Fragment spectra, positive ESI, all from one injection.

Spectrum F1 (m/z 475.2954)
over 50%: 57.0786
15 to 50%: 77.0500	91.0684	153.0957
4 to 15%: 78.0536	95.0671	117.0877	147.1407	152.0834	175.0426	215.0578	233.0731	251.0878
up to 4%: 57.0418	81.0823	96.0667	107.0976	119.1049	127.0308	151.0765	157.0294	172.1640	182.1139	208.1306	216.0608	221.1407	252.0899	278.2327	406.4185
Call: No annotation. RT = 2.5 min

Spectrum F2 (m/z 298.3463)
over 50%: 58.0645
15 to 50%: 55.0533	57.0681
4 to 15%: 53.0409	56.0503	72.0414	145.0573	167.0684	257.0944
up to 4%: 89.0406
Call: Composition C20H44N+; not identified further. Class: Organonitrogen compounds. RT = 2.7 min.
Fragment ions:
- 55.0533 C4H7+
- 57.0681 C4H9+
- 58.0645 C3H8N+

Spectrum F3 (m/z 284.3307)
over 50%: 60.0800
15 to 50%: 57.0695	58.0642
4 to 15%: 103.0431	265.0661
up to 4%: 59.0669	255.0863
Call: Ion C19H42N+, likely [M]+ of C19H42N; structure open. Class: Organonitrogen compounds. RT = 2.8 min.
Fragment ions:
- 57.0695 C4H9+
- 58.0642 C3H8N+
- 60.0800 C3H10N+
Structure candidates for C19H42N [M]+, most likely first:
- cetrimonium, CCCCCCCCCCCCCCCC[N+](C)(C)C 0.17
- not listed 0.83

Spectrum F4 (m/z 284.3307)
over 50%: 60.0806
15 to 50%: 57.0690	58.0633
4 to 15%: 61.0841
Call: Ion C19H42N+, likely [M]+ of C19H42N; structure open. Class: Organonitrogen compounds. RT = 2.8 min.
Fragment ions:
- 57.0690 C4H9+
- 58.0633 C3H8N+
- 60.0806 C3H10N+
Structure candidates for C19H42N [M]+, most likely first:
- cetrimonium, CCCCCCCCCCCCCCCC[N+](C)(C)C 0.17
- not listed 0.83

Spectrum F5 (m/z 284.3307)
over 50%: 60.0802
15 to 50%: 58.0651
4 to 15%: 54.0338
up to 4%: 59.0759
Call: Composition C19H42N+; not identified further. Class: Organonitrogen compounds. RT = 2.8 min.
Fragment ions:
- 58.0651 C3H8N+
- 60.0802 C3H10N+

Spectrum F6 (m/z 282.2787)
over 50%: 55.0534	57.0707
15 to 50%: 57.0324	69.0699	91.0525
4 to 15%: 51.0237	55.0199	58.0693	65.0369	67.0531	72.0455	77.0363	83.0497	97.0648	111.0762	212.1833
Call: Composition C18H36NO+; not identified further. Class: Fatty Acyls. RT = 2.9 min.
Fragment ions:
- 51.0237 C4H3+
- 55.0534 C4H7+
- 57.0324 C3H5O+
- 57.0707 C4H9+
- 65.0369 C5H5+
- 67.0531 C5H7+
- 69.0699 C5H9+
- 72.0455 C3H6NO+
- 83.0497 C5H7O+ (loss of C13H29N)
- 91.0525 C7H7+ (loss of C11H29NO)
- 97.0648 C6H9O+ (loss of C12H27N)

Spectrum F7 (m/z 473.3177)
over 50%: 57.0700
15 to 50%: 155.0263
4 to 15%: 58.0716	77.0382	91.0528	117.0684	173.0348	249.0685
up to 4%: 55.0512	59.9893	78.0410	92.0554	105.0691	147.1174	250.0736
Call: Composition C29H46O3P+; not identified further. RT = 3.1 min.
Fragment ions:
- 57.0700 C4H9+
- 77.0382 C6H5+
- 91.0528 C7H7+
- 117.0684 C9H9+
- 173.0348 C7H10O3P+

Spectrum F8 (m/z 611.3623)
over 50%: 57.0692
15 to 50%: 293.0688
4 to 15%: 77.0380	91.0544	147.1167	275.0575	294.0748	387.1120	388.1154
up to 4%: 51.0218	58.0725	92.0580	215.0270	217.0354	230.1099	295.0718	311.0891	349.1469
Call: Ion C40H52O3P+, likely [M+H]+ of C40H51O3P; structure open. Class: Benzene and substituted derivatives. RT = 3.2 min.
Fragment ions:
- 57.0692 C4H9+
- 77.0380 C6H5+
- 91.0544 C7H7+
- 147.1167 C11H15+
- 387.1120 C24H20O3P+
Structure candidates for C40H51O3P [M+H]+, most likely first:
- CC(C)(C)c1ccc(OP(=O)(Oc2ccc(C(C)(C)C)cc2C(C)(C)C)c2ccc(-c3ccccc3)cc2)c(C(C)(C)C)c1 0.07
- CC(C)(C)c1ccc(OP(Oc2ccccc2-c2ccccc2)Oc2ccc(C(C)(C)C)cc2C(C)(C)C)c(C(C)(C)C)c1 (in silico) 0.05
- CC(C)(C)c1ccc(OP(Oc2ccc(-c3ccccc3)cc2)Oc2ccc(C(C)(C)C)cc2C(C)(C)C)c(C(C)(C)C)c1 (in silico) 0.03
- not listed 0.85

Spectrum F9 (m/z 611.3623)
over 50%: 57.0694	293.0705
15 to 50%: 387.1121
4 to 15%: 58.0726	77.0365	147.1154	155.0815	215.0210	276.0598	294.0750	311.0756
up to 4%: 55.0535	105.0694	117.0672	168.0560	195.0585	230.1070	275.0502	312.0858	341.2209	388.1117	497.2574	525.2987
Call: Ion C40H52O3P+, likely [M+H]+ of C40H51O3P; structure open. Class: Benzene and substituted derivatives. RT = 3.3 min.
Fragment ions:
- 57.0694 C4H9+
- 147.1154 C11H15+
- 155.0815 C5H16O3P+
- 387.1121 C24H20O3P+
Structure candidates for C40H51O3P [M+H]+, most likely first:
- CC(C)(C)c1ccc(OP(=O)(Oc2ccc(C(C)(C)C)cc2C(C)(C)C)c2ccc(-c3ccccc3)cc2)c(C(C)(C)C)c1 0.07
- CC(C)(C)c1ccc(OP(Oc2ccccc2-c2ccccc2)Oc2ccc(C(C)(C)C)cc2C(C)(C)C)c(C(C)(C)C)c1 (in silico) 0.05
- CC(C)(C)c1ccc(OP(Oc2ccc(-c3ccccc3)cc2)Oc2ccc(C(C)(C)C)cc2C(C)(C)C)c(C(C)(C)C)c1 (in silico) 0.03
- not listed 0.85

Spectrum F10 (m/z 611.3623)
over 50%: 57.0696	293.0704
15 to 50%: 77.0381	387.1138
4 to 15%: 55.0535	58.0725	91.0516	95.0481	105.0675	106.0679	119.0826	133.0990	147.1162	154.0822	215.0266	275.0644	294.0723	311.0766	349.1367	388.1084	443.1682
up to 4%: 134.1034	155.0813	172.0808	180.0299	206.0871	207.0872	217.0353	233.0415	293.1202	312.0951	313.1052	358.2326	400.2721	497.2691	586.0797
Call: Ion C40H52O3P+, likely [M+H]+ of C40H51O3P; structure open. Class: Benzene and substituted derivatives. RT = 3.3 min.
Fragment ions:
- 55.0535 C4H7+
- 57.0696 C4H9+
- 77.0381 C6H5+
- 147.1162 C11H15+
- 387.1138 C24H20O3P+
Structure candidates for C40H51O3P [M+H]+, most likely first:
- CC(C)(C)c1ccc(OP(=O)(Oc2ccc(C(C)(C)C)cc2C(C)(C)C)c2ccc(-c3ccccc3)cc2)c(C(C)(C)C)c1 0.07
- CC(C)(C)c1ccc(OP(Oc2ccccc2-c2ccccc2)Oc2ccc(C(C)(C)C)cc2C(C)(C)C)c(C(C)(C)C)c1 (in silico) 0.05
- CC(C)(C)c1ccc(OP(Oc2ccc(-c3ccccc3)cc2)Oc2ccc(C(C)(C)C)cc2C(C)(C)C)c(C(C)(C)C)c1 (in silico) 0.03
- not listed 0.85

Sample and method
Organism or sample type: Antarctic bacteria
MS platform: Agilent QTOF
Sample: medium: CGA
Study: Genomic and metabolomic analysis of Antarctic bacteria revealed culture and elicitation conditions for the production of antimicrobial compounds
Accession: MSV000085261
